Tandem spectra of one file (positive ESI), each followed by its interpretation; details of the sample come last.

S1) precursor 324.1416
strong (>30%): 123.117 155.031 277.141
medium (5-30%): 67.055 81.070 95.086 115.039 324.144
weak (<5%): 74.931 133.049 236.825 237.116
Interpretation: Likely formula C14H23NO6 ([M+Na]+, ion C14H23NNaO6+). Class: Fatty Acyls. tR 5.6 min.

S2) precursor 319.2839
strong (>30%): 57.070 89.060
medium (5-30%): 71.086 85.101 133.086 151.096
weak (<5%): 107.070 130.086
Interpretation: Composition C18H39O4+; not identified further. Class: Organooxygen compounds. tR 6.5 min.

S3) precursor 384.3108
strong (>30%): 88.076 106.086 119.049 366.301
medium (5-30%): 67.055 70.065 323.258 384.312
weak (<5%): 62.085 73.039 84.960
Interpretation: Composition C22H42NO4+; not identified further. Class: Fatty Acyls. tR 5.8 min.

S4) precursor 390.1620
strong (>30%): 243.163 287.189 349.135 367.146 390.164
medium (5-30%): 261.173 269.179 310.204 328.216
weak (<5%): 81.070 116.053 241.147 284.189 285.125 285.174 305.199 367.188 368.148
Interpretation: No confident match or formula. tR 6.2 min.

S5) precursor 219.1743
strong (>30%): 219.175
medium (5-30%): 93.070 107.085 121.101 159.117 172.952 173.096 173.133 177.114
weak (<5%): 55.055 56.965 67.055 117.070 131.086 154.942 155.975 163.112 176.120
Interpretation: Composition C15H23O+; not identified further. tR 5.9 min.
Ranked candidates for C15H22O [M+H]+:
- Turmerone, CC(C)=CC(=O)CC(C)C1=CCC(C)=CC1, p=0.17
- C=C(C)C12CC=C(C)C(C1)C(=O)CC2CC, p=0.11
- CC(C)=CC(=O)CC1(C)C2CC3C(C2)C31C, p=0.08
- something else, p=0.64

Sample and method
Source: Mus musculus
Acquired on: Q Exactive
Study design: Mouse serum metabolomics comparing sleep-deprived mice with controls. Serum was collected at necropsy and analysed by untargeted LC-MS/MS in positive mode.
Extract: methanol-water (4:1)
Method: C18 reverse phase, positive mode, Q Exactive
Strain: C57BL/6N
Treatment: sleep deprivation
Material: serum
Study: ONR Primary - plasma
Tags: sleep, GNPS, plasma, metabolomics
